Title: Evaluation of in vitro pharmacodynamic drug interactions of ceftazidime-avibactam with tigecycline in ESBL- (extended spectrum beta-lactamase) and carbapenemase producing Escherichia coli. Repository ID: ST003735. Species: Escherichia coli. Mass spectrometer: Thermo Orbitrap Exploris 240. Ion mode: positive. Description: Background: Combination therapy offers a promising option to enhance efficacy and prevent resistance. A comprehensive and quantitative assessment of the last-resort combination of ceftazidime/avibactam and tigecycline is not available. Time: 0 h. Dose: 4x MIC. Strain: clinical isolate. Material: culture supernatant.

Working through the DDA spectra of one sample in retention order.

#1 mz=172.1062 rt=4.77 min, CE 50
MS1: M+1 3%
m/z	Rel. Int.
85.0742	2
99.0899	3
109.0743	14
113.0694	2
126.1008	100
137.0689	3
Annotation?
No annotation.

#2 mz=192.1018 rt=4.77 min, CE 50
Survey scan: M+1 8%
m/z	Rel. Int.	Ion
44.0494	8	C2H6N+
77.0388	2
79.0541	10	C6H7+
91.0540	13	C7H7+
103.0542	14	C8H7+ (C3H7NO2 lost)
105.0698	100	C8H9+ (C3H5NO2 lost)
117.0573	9
118.0650	18	C8H8N+ (C3H6O2 lost)
119.0730	22	C8H9N+•
120.0807	12	C8H10N+ (C3H4O2 lost)
128.0621	6
129.0699	13	C10H9+ (CH5NO2 lost)
130.0654	3
131.0727	6
144.0804	3
146.0963	97	C10H12N+ (CH2O2 lost)
192.1018	14	C11H14NO2+ (precursor)
Best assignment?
Composition C11H14NO2+; not identified further. Confidence 1.00.

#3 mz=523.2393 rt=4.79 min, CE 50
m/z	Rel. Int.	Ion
70.0650	11	C4H8N+
84.0443	25	C4H6NO+
86.0964	19	C5H12N+
88.0395	11	C3H6NO2+
96.0314	10
103.0539	11	C8H7+
120.0806	100	C8H10N+
121.9462	11
134.0453	21	C4H8NO4+
166.0867	23	C9H12NO2+
197.1271	20
What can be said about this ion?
Composition C24H35N4O9+; not identified further. Confidence 0.99.

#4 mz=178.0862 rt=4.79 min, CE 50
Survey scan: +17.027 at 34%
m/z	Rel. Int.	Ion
132.0807	3	C9H10N+ (CH2O2 lost)
137.0471	8	C7H7NO2+•
150.0666	2	C9H10O2+•
178.0862	100	C10H12NO2+ (precursor)
Which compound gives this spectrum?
Ion C10H12NO2+, likely [M+H]+ of C10H11NO2; structure open. Confidence 0.96.
Chance of each structure for C10H11NO2 [M+H]+: prop-2-enyl 4-aminobenzoate, C=CCOC(=O)c1ccc(N)cc1: 0.13 | something else: 0.87

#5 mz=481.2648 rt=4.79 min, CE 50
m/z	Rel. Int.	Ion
55.0541	11	C4H7+
60.0443	17	C2H6NO+
70.0652	11	C4H8N+
72.0807	100	C4H10N+
86.0963	47	C5H12N+
87.0553	9	C3H7N2O+
109.9082	4
110.0723	4
120.0798	5	C8H10N+
128.1071	8	C7H14NO+
166.0868	4
173.1282	68	C8H17N2O2+
178.0857	33	C10H12NO2+
182.0819	6	C9H12NO3+
201.1229	26	C9H17N2O3+
Which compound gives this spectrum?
Composition C23H37N4O7+; not identified further. Likely class: Polypeptides. Confidence 1.00.

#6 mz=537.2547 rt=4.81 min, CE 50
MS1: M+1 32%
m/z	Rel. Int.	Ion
63.0803	4
70.0649	6	C4H8N+
84.0442	44	C4H6NO+
86.0964	41	C5H12N+
102.0549	10	C4H8NO2+
103.0543	9	C8H7+
120.0806	100	C8H10N+
132.1022	19	C6H14NO2+
148.0596	7	C5H10NO4+
166.0867	15	C9H12NO2+
167.0812	4	C8H11N2O2+
197.1286	6	C10H17N2O2+
321.0682	5	C9H13N4O9+
348.6736	4
What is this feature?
Ion C25H37N4O9+, likely [M+H]+ of C25H36N4O9; structure open. Confidence 0.96.
Chance of each structure for C25H36N4O9 [M+H]+: CCC(C)C(NC(=O)C(CCC(=O)O)NC(=O)C(CCC(=O)O)NC(=O)C(N)Cc1ccccc1)C(=O)O: 0.17 | something else: 0.83

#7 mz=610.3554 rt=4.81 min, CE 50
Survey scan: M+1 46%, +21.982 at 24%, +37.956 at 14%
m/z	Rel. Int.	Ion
70.0650	100	C4H8N+
86.0963	3
127.0865	12	C6H11N2O+
129.0656	2
155.0815	8	C7H11N2O2+
183.1491	17	C10H19N2O+
215.1388	8	C10H19N2O3+
226.1181	5	C10H16N3O3+
272.1598	5	C12H22N3O4+
311.2086	3
What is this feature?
Composition C28H48N7O8+; not identified further. Confidence 0.98.

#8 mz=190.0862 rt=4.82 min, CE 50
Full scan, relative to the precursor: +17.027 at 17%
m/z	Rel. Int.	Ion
79.0542	7	C6H7+
103.0546	14	C8H7+ (C3H5NO2 lost)
105.0697	72	C8H9+ (C3H3NO2 lost)
120.0808	11	C8H10N+ (C3H2O2 lost)
128.0631	7
144.0808	100	C10H10N+ (CH2O2 lost)
190.0863	42	C11H12NO2+ (precursor)
What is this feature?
Ion C11H12NO2+, likely [M+H]+ of C11H11NO2; structure open. Confidence 0.91.
Chance of each structure for C11H11NO2 [M+H]+: 2-(ethynylamino)-3-phenylpropanoic acid, C#CNC(Cc1ccccc1)C(=O)O: 0.13 | something else: 0.87

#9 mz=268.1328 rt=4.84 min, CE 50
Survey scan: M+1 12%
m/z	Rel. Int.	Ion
79.0541	13	C6H7+
91.0542	17	C7H7+
103.0542	31	C8H7+
105.0697	16	C8H9+
106.0653	7	C7H8N+
107.0492	9	C7H7O+
118.0653	11	C8H8N+
119.0729	35	C8H9N+•
120.0807	49	C8H10N+
130.0650	100	C9H8N+
131.0494	7	C9H7O+
131.0728	27	C9H9N+•
136.0620	6
144.0813	4	C10H10N+
205.1011	8	C16H13+ (CH5NO2 lost)
220.1125	4
222.1280	31	C16H16N+ (CH2O2 lost)
268.1339	10	C17H18NO2+ (precursor)
Which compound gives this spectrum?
Composition C17H18NO2+; not identified further. Likely class: Carboxylic acids and derivatives. Confidence 1.00.
Chance of each structure: O=C(O)C(Cc1ccccc1)NCC(O)c1ccccc1 as [M+H-H2O]+ (in silico): 0.17 | 2-(1,3-dihydroisoindol-2-yl)-3-phenylpropanoic acid, O=C(O)C(Cc1ccccc1)N1Cc2ccccc2C1 as [M+H]+: 0.09 | something else: 0.74

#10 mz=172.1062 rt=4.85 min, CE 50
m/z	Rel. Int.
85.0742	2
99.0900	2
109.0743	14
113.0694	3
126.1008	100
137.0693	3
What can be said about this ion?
Unassigned.

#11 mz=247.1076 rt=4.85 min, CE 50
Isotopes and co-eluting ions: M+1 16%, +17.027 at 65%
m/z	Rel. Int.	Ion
56.0494	7	C3H6N+
68.0494	7	C4H6N+
70.0650	33	C4H8N+
102.0549	13	C4H8NO2+
114.0547	4
130.0650	48	C9H8N+
132.0444	15	C8H6NO+
132.0804	6	C9H10N+
146.0598	7	C9H8NO+
158.0600	100	C10H8NO+ (C3H7NO2 lost)
160.0755	12	C10H10NO+ (C3H5NO2 lost)
175.0867	5	C10H11N2O+ (C3H4O2 lost)
176.0708	2
201.1022	67	C12H13N2O+ (CH2O2 lost)
247.1076	20	C13H15N2O3+ (precursor)
Identity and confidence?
Ion C13H15N2O3+, likely [M+H]+ of C13H14N2O3; structure open. Likely class: Carboxylic acids and derivatives. Confidence 0.97.
Chance of each structure for C13H14N2O3 [M+H]+: CC1NC(C(=O)O)CC12C(=O)Nc1ccccc12 (in silico): 0.10 | CC1NC(C)C2(OC1=O)C(=O)Nc1ccccc12 (in silico): 0.03 | something else: 0.87

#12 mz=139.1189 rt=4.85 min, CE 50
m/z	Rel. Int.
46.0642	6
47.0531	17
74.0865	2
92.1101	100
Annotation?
Unassigned.

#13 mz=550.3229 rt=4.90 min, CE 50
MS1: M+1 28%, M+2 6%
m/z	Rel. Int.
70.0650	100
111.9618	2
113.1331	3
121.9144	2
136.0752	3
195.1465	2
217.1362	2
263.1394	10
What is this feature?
Unassigned.

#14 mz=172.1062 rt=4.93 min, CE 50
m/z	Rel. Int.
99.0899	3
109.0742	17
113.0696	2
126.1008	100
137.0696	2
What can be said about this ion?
Unassigned.

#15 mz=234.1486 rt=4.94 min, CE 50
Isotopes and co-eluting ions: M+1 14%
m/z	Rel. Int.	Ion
69.0698	9	C5H9+
79.0540	6	C6H7+
86.0963	17	C5H12N+
91.0541	10	C7H7+
103.0541	13	C8H7+
105.0698	100	C8H9+
107.0492	4
117.0574	4
117.0698	3
118.0651	5	C8H8N+
119.0729	27	C8H9N+•
120.0807	24	C8H10N+
129.0698	10	C10H9+
130.0648	3
132.0807	38	C9H10N+
146.0966	9	C10H12N+ (C4H8O2 lost)
188.1433	48	C13H18N+ (CH2O2 lost)
234.1488	14	C14H20NO2+ (precursor)
What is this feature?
Composition C14H20NO2+; not identified further. Confidence 1.00.

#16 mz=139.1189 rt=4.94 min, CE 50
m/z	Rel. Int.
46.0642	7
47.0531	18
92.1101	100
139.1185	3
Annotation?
Unassigned.

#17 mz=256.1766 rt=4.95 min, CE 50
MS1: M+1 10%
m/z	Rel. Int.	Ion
60.0556	5
70.0651	6	C4H8N+
71.0491	5	C4H7O+
72.0807	14	C4H10N+
82.0650	3
98.0600	36	C5H8NO+
99.0916	6	C5H11N2+
124.1120	10	C8H14N+
127.0866	8	C6H11N2O+
152.1070	13	C9H14NO+
168.1493	3
169.1335	46	C9H17N2O+ (C2H5N3O lost)
196.1450	2
197.1284	100	C10H17N2O2+ (CH5N3 lost)
239.1504	10	C11H19N4O2+ (NH3 lost)
256.1767	44	C11H22N5O2+ (precursor)
Which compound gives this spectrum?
Composition C11H22N5O2+; not identified further. Likely class: Carboxylic acids and derivatives. Confidence 0.99.

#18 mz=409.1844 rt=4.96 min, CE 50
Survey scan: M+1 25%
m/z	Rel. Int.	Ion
63.0764	6
70.0649	15	C4H8N+
86.0963	54	C5H12N+
87.0997	15
96.0809	8	C6H10N+
120.0806	100	C8H10N+
121.0845	57
136.0777	7
204.9374	6
234.1693	13	C11H24NO4+
369.0898	7
409.1888	9	C17H30KN4O5+ (precursor)
What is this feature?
Ion C17H30KN4O5+, likely [M+K]+ of C17H30N4O5; structure open. Likely class: Polypeptides. Another ion of the same compound would help confirm this. Confidence 0.92.

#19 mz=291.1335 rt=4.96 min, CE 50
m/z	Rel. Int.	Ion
70.0650	100	C4H8N+
98.0597	4	C5H8NO+
98.0962	13	C6H12N+
148.0755	4	C9H10NO+
Identity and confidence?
Ion C15H19N2O4+, likely [M+H]+ of C15H18N2O4; structure open. Likely class: Carboxylic acids and derivatives. Confidence 0.97.

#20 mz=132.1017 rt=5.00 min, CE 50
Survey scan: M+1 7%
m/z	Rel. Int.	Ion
43.0541	3
44.0494	12	C2H6N+ (C4H8O2 lost)
86.0963	100	C5H12N+ (CH2O2 lost)
132.1016	4	C6H14NO2+ (precursor)
Which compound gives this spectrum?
Composition C6H14NO2+; not identified further. Likely class: Carboxylic acids and derivatives. Possibly formed in the source. Confidence 1.00.

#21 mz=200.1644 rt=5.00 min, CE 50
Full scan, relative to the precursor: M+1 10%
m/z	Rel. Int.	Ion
55.0543	3
56.0494	11	C3H6N+
60.0443	6	C2H6NO+
69.0698	31	C5H9+
70.0649	12	C4H8N+
71.0854	50	C5H11+
84.0811	5	C5H10N+
86.0963	42	C5H12N+
88.0392	30	C3H6NO2+
95.0856	2
98.0962	29	C6H12N+
112.1121	19	C7H14N+ (C4H8O2 lost)
154.1589	100	C10H20N+ (CH2O2 lost)
200.1642	26	C11H22NO2+ (precursor)
What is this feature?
Ion C11H22NO2+, likely [M+H]+ of C11H21NO2; structure open. Confidence 0.75.

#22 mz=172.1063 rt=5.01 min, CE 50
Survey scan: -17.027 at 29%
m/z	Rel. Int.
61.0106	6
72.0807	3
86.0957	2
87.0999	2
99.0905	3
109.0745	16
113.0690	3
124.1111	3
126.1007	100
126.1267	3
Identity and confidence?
No annotation.

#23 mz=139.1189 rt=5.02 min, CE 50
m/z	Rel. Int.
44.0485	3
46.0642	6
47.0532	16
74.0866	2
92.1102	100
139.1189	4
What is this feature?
Not annotated.

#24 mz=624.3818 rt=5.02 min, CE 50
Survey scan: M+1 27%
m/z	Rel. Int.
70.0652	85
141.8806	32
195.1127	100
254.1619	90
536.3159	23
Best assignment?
Not annotated.

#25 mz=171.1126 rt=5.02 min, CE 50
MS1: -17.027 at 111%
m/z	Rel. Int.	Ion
44.0495	17	C2H6N+
46.0651	5	C2H8N+
50.9743	5
55.0543	17	C4H7+
69.0699	8	C5H9+
72.0807	100	C4H10N+ (C4H5NO2 lost)
86.0965	58	C5H12N+ (C3H3NO2 lost)
125.0972	8
126.1009	5
143.1183	6	C7H15N2O+ (CO lost)
171.1128	7	C8H15N2O2+ (precursor)
Identity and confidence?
Composition C8H15N2O2+; not identified further. Confidence 1.00.

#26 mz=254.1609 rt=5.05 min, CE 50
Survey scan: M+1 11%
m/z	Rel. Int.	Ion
70.0650	14	C4H8N+
98.0599	12	C5H8NO+
125.0708	16	C6H9N2O+
167.1178	19	C9H15N2O+ (C2H5N3O lost)
194.1287	8	C10H16N3O+ (CH4N2O lost)
195.1127	100	C10H15N2O2+ (CH5N3 lost)
237.1342	3
254.1611	29	C11H20N5O2+ (precursor)
Annotation?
Composition C11H20N5O2+; not identified further. Likely class: Carboxylic acids and derivatives. Confidence 1.00.

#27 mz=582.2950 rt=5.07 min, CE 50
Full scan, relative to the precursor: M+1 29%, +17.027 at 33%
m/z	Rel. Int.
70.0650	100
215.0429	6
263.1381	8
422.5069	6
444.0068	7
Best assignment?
No confident match or formula.

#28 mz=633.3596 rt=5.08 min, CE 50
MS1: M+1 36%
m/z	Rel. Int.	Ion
70.0650	100	C4H8N+
72.0807	10	C4H10N+
74.9395	2
127.0865	39	C6H11N2O+
132.8730	2
155.0814	28	C7H11N2O2+
169.1342	4
170.1261	2
226.1560	6
254.1508	8
263.1394	9	C14H19N2O3+
371.2286	4
Which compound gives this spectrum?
Ion C31H49N6O8+, likely [M+H]+ of C31H48N6O8; structure open. Confidence 0.91.

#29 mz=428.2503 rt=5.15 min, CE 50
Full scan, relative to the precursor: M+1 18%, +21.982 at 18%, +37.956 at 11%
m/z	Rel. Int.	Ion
70.0650	100	C4H8N+
72.0807	18	C4H10N+
127.0866	17	C6H11N2O+
155.0816	13	C7H11N2O2+
169.1337	17	C9H17N2O+
197.1280	7	C10H17N2O2+
226.1548	4
254.1505	4
272.1603	5	C12H22N3O4+
329.1816	2
What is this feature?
Ion C19H34N5O6+, likely [M+H]+ of C19H33N5O6; structure open. Likely class: Polypeptides. Confidence 1.00.
Chance of each structure for C19H33N5O6 [M+H]+: CC(C)C(N)C(=O)NCC(=O)N1CCCC1C(=O)NC(C(=O)NCC(=O)O)C(C)C (in silico): 0.15 | CC(C)C(N)C(=O)N1CCCC1C(=O)NCC(=O)NC(C(=O)NCC(=O)O)C(C)C: 0.10 | something else: 0.75
